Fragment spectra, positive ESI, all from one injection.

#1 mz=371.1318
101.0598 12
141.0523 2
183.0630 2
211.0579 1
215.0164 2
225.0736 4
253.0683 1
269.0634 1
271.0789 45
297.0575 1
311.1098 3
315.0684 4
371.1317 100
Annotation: Ion C15H24NaO9+, likely [M+Na]+ of C15H24O9; structure open. Elutes at 6.9 min.
Peak assignments: 101.0598 C5H9O2+ | 141.0523 C5H10NaO3+ | 183.0630 C7H12NaO4+ (C8H12O5 lost) | 215.0164 C6H8NaO7+ (C9H16O2 lost) | 225.0736 C9H14NaO5+ (C6H10O4 lost) | 271.0789 C10H16NaO7+ (C5H8O2 lost) | 311.1098 C13H20NaO7+ (C2H4O2 lost) | 315.0684 C11H16NaO9+ (C4H8 lost) | 371.1317 C15H24NaO9+ precursor

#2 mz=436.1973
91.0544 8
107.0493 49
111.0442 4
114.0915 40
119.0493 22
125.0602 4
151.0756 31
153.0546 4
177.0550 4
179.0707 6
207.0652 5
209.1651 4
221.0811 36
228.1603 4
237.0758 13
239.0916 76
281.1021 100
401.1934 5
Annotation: Ion formula C22H30NO8+; adduct and structure open. Elutes at 7.0 min.
Peak assignments: 91.0544 C7H7+ | 107.0493 C7H7O+ | 111.0442 C6H7O2+ | 119.0493 C8H7O+ | 151.0756 C9H11O2+ | 153.0546 C8H9O3+ | 177.0550 C10H9O3+ | 179.0707 C10H11O3+ | 207.0652 C11H11O4+ | 221.0811 C12H13O4+ | 228.1603 C12H22NO3+ | 237.0758 C12H13O5+ (C10H17NO3 lost) | 239.0916 C12H15O5+ (C10H15NO3 lost) | 281.1021 C14H17O6+ (C8H13NO2 lost)

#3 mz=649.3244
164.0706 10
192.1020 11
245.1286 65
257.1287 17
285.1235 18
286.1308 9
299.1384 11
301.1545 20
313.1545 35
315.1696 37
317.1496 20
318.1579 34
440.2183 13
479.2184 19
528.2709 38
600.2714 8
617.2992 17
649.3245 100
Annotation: Ion C35H45N4O8+, likely [M+H]+ of C35H44N4O8; structure open. Elutes at 7.1 min.
Peak assignments: 164.0706 C9H10NO2+ | 192.1020 C11H14NO2+ | 245.1286 C14H17N2O2+ | 257.1287 C15H17N2O2+ | 285.1235 C16H17N2O3+ | 286.1308 C16H18N2O3+• | 299.1384 C17H19N2O3+ | 301.1545 C17H21N2O3+ | 313.1545 C18H21N2O3+ | 315.1696 C18H23N2O3+ | 317.1496 C17H21N2O4+ | 318.1579 C17H22N2O4+• | 440.2183 C24H30N3O5+ | 479.2184 C27H31N2O6+ (C8H14N2O2 lost) | 528.2709 C28H38N3O7+ (C7H7NO lost) | 600.2714 C34H38N3O7+ (CH7NO lost) | 617.2992 C34H41N4O7+ (CH4O lost) | 649.3245 C35H45N4O8+ precursor

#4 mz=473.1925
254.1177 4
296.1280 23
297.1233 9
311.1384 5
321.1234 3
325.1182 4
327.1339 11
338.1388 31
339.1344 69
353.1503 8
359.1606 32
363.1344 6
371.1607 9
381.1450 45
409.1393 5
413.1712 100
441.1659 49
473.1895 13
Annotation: Ion C24H29N2O8+, likely [M+H]+ of C24H28N2O8; structure open. Elutes at 7.0 min.
Peak assignments: 296.1280 C18H18NO3+ (C6H11NO5 lost) | 297.1233 C17H17N2O3+ (C7H12O5 lost) | 311.1384 C18H19N2O3+ (C6H10O5 lost) | 327.1339 C18H19N2O4+ (C6H10O4 lost) | 338.1388 C20H20NO4+ (C4H9NO4 lost) | 339.1344 C19H19N2O4+ (C5H10O4 lost) | 353.1503 C20H21N2O4+ (C4H8O4 lost) | 359.1606 C19H23N2O5+ (C5H6O3 lost) | 363.1344 C21H19N2O4+ (C3H10O4 lost) | 371.1607 C20H23N2O5+ (C4H6O3 lost) | 381.1450 C21H21N2O5+ (C3H8O3 lost) | 409.1393 C22H21N2O6+ (C2H8O2 lost) | 413.1712 C22H25N2O6+ (C2H4O2 lost) | 441.1659 C23H25N2O7+ (CH4O lost) | 473.1895 C24H29N2O8+ precursor

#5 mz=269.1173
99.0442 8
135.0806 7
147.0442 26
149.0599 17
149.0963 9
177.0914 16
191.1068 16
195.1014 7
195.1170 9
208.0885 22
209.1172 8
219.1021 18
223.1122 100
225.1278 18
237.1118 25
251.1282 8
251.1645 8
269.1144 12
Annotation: Ion formula C17H17O3+; adduct and structure open. Elutes at 7.5 min.
Peak assignments: 99.0442 C5H7O2+ (C12H10O lost) | 135.0806 C9H11O+ (C8H6O2 lost) | 147.0442 C9H7O2+ (C8H10O lost) | 149.0599 C9H9O2+ (C8H8O lost) | 149.0963 C10H13O+ (C7H4O2 lost) | 177.0914 C11H13O2+ (C6H4O lost) | 195.1170 C15H15+ (C2H2O3 lost) | 208.0885 C15H12O+• | 219.1021 C13H15O3+ (C4H2 lost) | 223.1122 C16H15O+ (CH2O2 lost) | 225.1278 C16H17O+ (CO2 lost) | 269.1144 C17H17O3+ precursor

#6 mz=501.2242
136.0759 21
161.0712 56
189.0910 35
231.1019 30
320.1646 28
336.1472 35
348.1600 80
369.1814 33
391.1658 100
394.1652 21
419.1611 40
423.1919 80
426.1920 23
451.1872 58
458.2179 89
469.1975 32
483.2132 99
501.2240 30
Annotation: Ion C26H33N2O8+, likely [M+H]+ of C26H32N2O8; structure open. Elutes at 7.3 min.
Peak assignments: 136.0759 C8H10NO+ | 161.0712 C9H9N2O+ | 189.0910 C12H13O2+ | 231.1019 C14H15O3+ | 320.1646 C21H22NO2+ (C5H11NO6 lost) | 336.1472 C20H20N2O3+• | 348.1600 C22H22NO3+ (C4H11NO5 lost) | 369.1814 C21H25N2O4+ (C5H8O4 lost) | 391.1658 C23H23N2O4+ (C3H10O4 lost) | 394.1652 C23H24NO5+ (C3H9NO3 lost) | 419.1611 C24H23N2O5+ (C2H10O3 lost) | 423.1919 C24H27N2O5+ (C2H6O3 lost) | 426.1920 C24H28NO6+ (C2H5NO2 lost) | 451.1872 C25H27N2O6+ (CH6O2 lost) | 458.2179 C25H32NO7+ (HNCO lost) | 469.1975 C25H29N2O7+ (CH4O lost) | 483.2132 C26H31N2O7+ (H2O lost) | 501.2240 C26H33N2O8+ precursor

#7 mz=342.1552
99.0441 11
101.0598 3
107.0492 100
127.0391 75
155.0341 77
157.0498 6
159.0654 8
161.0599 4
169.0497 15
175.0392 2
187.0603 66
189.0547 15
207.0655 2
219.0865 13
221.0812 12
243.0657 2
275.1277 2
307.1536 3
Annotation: Ion C16H24NO7+, likely [M+NH4]+ of C16H20O7; structure open. Elutes at 7.3 min.
Peak assignments: 99.0441 C5H7O2+ | 107.0492 C7H7O+ | 127.0391 C6H7O3+ | 155.0341 C7H7O4+ (C9H17NO3 lost) | 157.0498 C7H9O4+ (C9H15NO3 lost) | 159.0654 C7H11O4+ (C9H13NO3 lost) | 169.0497 C8H9O4+ (C8H15NO3 lost) | 187.0603 C8H11O5+ (C8H13NO2 lost) | 219.0865 C9H15O6+ (C7H9NO lost) | 221.0812 C12H13O4+ (C4H11NO3 lost)

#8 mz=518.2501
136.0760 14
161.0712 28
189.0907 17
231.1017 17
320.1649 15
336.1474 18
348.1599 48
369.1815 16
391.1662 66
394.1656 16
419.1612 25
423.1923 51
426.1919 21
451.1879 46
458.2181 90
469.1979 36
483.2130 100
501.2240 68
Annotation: Ion C26H36N3O8+, likely [M+NH4]+ of C26H32N2O8; structure open. Elutes at 7.3 min.
Peak assignments: 136.0760 C8H10NO+ | 161.0712 C9H9N2O+ | 189.0907 C12H13O2+ | 231.1017 C14H15O3+ | 320.1649 C21H22NO2+ (C5H14N2O6 lost) | 336.1474 C20H20N2O3+• | 369.1815 C21H25N2O4+ (C5H11NO4 lost) | 391.1662 C23H23N2O4+ (C3H13NO4 lost) | 394.1656 C23H24NO5+ (C3H12N2O3 lost) | 419.1612 C24H23N2O5+ (C2H13NO3 lost) | 423.1923 C24H27N2O5+ (C2H9NO3 lost) | 426.1919 C24H28NO6+ (C2H8N2O2 lost) | 451.1879 C25H27N2O6+ (CH9NO2 lost) | 458.2181 C25H32NO7+ (CH4N2O lost) | 469.1979 C25H29N2O7+ (CH7NO lost) | 483.2130 C26H31N2O7+ (H2O + NH3 lost) | 501.2240 C26H33N2O8+ (NH3 lost)

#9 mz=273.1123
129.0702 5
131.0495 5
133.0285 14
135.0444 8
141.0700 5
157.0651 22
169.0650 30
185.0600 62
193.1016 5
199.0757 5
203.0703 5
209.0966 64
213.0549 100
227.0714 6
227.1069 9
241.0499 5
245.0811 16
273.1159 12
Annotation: Ion formula C16H17O4+; adduct and structure open. Elutes at 7.2 min.
Peak assignments: 129.0702 C10H9+ (C6H8O4 lost) | 131.0495 C9H7O+ (C7H10O3 lost) | 133.0285 C8H5O2+ (C8H12O2 lost) | 135.0444 C8H7O2+ (C8H10O2 lost) | 141.0700 C11H9+ (C5H8O4 lost) | 157.0651 C11H9O+ (C5H8O3 lost) | 169.0650 C12H9O+ (C4H8O3 lost) | 185.0600 C12H9O2+ (C4H8O2 lost) | 193.1016 C15H13+ (CH4O4 lost) | 199.0757 C13H11O2+ (C3H6O2 lost) | 203.0703 C12H11O3+ (C4H6O lost) | 209.0966 C15H13O+ (CH2O2 + H2O lost) | 213.0549 C13H9O3+ (C3H8O lost) | 227.0714 C14H11O3+ (C2H6O lost) | 227.1069 C15H15O2+ (CH2O2 lost) | 245.0811 C14H13O4+ (C2H4 lost)

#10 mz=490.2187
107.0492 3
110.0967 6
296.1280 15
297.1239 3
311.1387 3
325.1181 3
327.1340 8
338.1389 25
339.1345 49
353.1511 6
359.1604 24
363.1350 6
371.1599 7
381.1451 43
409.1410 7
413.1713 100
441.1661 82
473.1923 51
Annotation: Ion formula C24H32N3O8+; adduct and structure open. Elutes at 7.1 min.
Peak assignments: 110.0967 C7H12N+ | 296.1280 C18H18NO3+ (C6H14N2O5 lost) | 327.1340 C18H19N2O4+ (C6H13NO4 lost) | 338.1389 C20H20NO4+ (C4H12N2O4 lost) | 339.1345 C19H19N2O4+ (C5H13NO4 lost) | 353.1511 C20H21N2O4+ (C4H11NO4 lost) | 359.1604 C19H23N2O5+ (C5H9NO3 lost) | 363.1350 C21H19N2O4+ (C3H13NO4 lost) | 371.1599 C20H23N2O5+ (C4H9NO3 lost) | 381.1451 C21H21N2O5+ (C3H11NO3 lost) | 409.1410 C22H21N2O6+ (C2H11NO2 lost) | 413.1713 C22H25N2O6+ (C2H7NO2 lost) | 441.1661 C23H25N2O7+ (CH7NO lost) | 473.1923 C24H29N2O8+ (NH3 lost)

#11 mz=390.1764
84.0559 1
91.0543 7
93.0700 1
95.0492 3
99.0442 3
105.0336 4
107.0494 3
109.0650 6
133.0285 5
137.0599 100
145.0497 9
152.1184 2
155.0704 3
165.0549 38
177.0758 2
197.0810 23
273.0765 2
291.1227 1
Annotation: Ion C17H28NO9+, likely [M+NH4]+ of C17H24O9; structure open. Elutes at 7.3 min.
Peak assignments: 91.0543 C7H7+ | 109.0650 C7H9O+ | 133.0285 C8H5O2+ | 137.0599 C8H9O2+ | 145.0497 C6H9O4+ | 165.0549 C9H9O3+ | 197.0810 C10H13O4+ (C7H15NO5 lost)

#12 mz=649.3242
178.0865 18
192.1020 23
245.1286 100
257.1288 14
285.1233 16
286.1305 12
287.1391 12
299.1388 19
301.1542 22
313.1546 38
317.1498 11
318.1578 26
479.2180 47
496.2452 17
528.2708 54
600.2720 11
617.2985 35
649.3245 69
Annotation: Ion C35H45N4O8+, likely [M+H]+ of C35H44N4O8; structure open. Elutes at 7.4 min.
Peak assignments: 178.0865 C10H12NO2+ | 192.1020 C11H14NO2+ | 245.1286 C14H17N2O2+ | 257.1288 C15H17N2O2+ | 285.1233 C16H17N2O3+ | 286.1305 C16H18N2O3+• | 287.1391 C16H19N2O3+ | 299.1388 C17H19N2O3+ | 301.1542 C17H21N2O3+ | 313.1546 C18H21N2O3+ | 317.1498 C17H21N2O4+ | 318.1578 C17H22N2O4+• | 479.2180 C27H31N2O6+ (C8H14N2O2 lost) | 496.2452 C27H34N3O6+ (C8H11NO2 lost) | 528.2708 C28H38N3O7+ (C7H7NO lost) | 600.2720 C34H38N3O7+ (CH7NO lost) | 617.2985 C34H41N4O7+ (CH4O lost) | 649.3245 C35H45N4O8+ precursor

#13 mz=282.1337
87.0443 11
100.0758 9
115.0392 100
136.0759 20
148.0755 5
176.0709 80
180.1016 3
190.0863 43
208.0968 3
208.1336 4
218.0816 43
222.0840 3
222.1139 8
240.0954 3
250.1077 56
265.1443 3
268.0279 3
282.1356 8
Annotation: Ion C14H20NO5+, likely [M+H]+ of C14H19NO5; structure open. Elutes at 7.0 min.
Peak assignments: 87.0443 C4H7O2+ (C10H13NO3 lost) | 100.0758 C5H10NO+ (C9H10O4 lost) | 115.0392 C5H7O3+ (C9H13NO2 lost) | 136.0759 C8H10NO+ (C6H10O4 lost) | 148.0755 C9H10NO+ (C5H10O4 lost) | 176.0709 C10H10NO2+ (C4H10O3 lost) | 190.0863 C11H12NO2+ (C3H8O3 lost) | 218.0816 C12H12NO3+ (C2H8O2 lost) | 250.1077 C13H16NO4+ (CH4O lost) | 282.1356 C14H20NO5+ precursor

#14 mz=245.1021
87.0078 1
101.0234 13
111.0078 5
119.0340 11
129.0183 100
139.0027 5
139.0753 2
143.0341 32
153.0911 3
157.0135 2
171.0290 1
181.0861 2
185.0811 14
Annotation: Ion formula C11H17O6+; adduct and structure open. Elutes at 7.2 min.
Peak assignments: 101.0234 C4H5O3+ (C7H12O3 lost) | 111.0078 C5H3O3+ (C6H14O3 lost) | 119.0340 C4H7O4+ (C7H10O2 lost) | 129.0183 C5H5O4+ (C6H12O2 lost) | 143.0341 C6H7O4+ (C5H10O2 lost) | 185.0811 C9H13O4+ (C2H4O2 lost)

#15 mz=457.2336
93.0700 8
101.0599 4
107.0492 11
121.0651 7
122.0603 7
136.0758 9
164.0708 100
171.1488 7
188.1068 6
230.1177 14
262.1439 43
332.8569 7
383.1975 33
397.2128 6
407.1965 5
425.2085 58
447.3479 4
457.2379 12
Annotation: Ion formula C25H33N2O6+; adduct and structure open. Elutes at 7.2 min.
Peak assignments: 93.0700 C7H9+ | 101.0599 C5H9O2+ | 107.0492 C7H7O+ | 121.0651 C8H9O+ | 122.0603 C7H8NO+ | 136.0758 C8H10NO+ | 164.0708 C9H10NO2+ | 171.1488 C9H19N2O+ | 188.1068 C12H14NO+ | 230.1177 C14H16NO2+ | 262.1439 C15H20NO3+ (C10H13NO3 lost) | 383.1975 C22H27N2O4+ (C3H6O2 lost) | 397.2128 C23H29N2O4+ (C2H4O2 lost) | 407.1965 C24H27N2O4+ (CH6O2 lost) | 425.2085 C24H29N2O5+ (CH4O lost) | 457.2379 C25H33N2O6+ precursor

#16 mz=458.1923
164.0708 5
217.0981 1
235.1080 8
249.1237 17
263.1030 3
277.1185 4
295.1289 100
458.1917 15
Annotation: Ion formula C23H28N3O7+; adduct and structure open. Elutes at 7.5 min.
Peak assignments: 164.0708 C9H10NO2+ | 235.1080 C12H15N2O3+ | 249.1237 C13H17N2O3+ | 295.1289 C14H19N2O5+ (C9H9NO2 lost) | 458.1917 C23H28N3O7+ precursor

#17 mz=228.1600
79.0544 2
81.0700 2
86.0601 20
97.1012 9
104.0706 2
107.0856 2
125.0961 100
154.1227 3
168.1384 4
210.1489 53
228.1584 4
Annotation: Ion C12H22NO3+, likely [M+H]+ of C12H21NO3; structure open. Elutes at 7.3 min.
Peak assignments: 86.0601 C4H8NO+ (C8H14O2 lost) | 97.1012 C7H13+ (C5H9NO3 lost) | 125.0961 C8H13O+ (C4H9NO2 lost) | 168.1384 C10H18NO+ (C2H4O2 lost) | 210.1489 C12H20NO2+ (H2O lost) | 228.1584 C12H22NO3+ precursor

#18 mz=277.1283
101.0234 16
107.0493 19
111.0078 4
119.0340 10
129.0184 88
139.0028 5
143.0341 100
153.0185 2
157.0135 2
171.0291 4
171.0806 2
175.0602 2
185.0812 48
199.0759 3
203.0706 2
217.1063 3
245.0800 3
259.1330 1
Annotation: Ion C12H21O7+, likely [M+H]+ of C12H20O7; structure open. Elutes at 7.3 min.
Chance of each structure for C12H20O7 [M+H]+: CCCCOC(=O)CC(O)(CC(=O)OC)C(=O)OC, p=0.50 | none of these, p=0.50
Peak assignments: 101.0234 C4H5O3+ (C8H16O4 lost) | 107.0493 C7H7O+ (C5H14O6 lost) | 119.0340 C4H7O4+ (C8H14O3 lost) | 129.0184 C5H5O4+ (C7H16O3 lost) | 143.0341 C6H7O4+ (C6H14O3 lost) | 185.0812 C9H13O4+ (C3H8O3 lost)

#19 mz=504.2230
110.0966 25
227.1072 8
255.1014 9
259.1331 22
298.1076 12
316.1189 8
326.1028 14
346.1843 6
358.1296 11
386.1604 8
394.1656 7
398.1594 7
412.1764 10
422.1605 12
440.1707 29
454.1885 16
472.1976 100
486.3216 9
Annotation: Ion C26H34NO9+, likely [M+H]+ of C26H33NO9; structure open. Elutes at 7.2 min.
Peak assignments: 110.0966 C7H12N+ | 227.1072 C15H15O2+ | 255.1014 C16H15O3+ | 259.1331 C16H19O3+ | 298.1076 C17H16NO4+ | 316.1189 C17H18NO5+ (C9H16O4 lost) | 326.1028 C18H16NO5+ (C8H18O4 lost) | 358.1296 C19H20NO6+ (C7H14O3 lost) | 386.1604 C21H24NO6+ (C5H10O3 lost) | 394.1656 C23H24NO5+ (C3H10O4 lost) | 398.1594 C22H24NO6+ (C4H10O3 lost) | 412.1764 C23H26NO6+ (C3H8O3 lost) | 422.1605 C24H24NO6+ (C2H10O3 lost) | 440.1707 C24H26NO7+ (C2H8O2 lost) | 454.1885 C25H28NO7+ (CH6O2 lost) | 472.1976 C25H30NO8+ (CH4O lost)

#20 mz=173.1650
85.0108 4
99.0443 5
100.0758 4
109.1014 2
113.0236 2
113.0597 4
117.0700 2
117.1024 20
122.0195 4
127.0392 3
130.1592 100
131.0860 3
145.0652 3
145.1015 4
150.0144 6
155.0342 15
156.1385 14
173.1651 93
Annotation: Ion C9H21N2O+, likely [M+H]+ of C9H20N2O; structure open. Elutes at 7.2 min.
Chance of each structure for C9H20N2O [M+H]+: 1,1-dibutylurea, CCCCN(CCCC)C(N)=O, p=0.37 | none of these, p=0.63
Peak assignments: 100.0758 C5H10NO+ (C4H11N lost) | 117.1024 C5H13N2O+ (C4H8 lost) | 130.1592 C8H20N+ (HNCO lost) | 156.1385 C9H18NO+ (NH3 lost) | 173.1651 C9H21N2O+ precursor

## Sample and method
Source given for the study: environmental samples
MS platform: Q Exactive
Sample: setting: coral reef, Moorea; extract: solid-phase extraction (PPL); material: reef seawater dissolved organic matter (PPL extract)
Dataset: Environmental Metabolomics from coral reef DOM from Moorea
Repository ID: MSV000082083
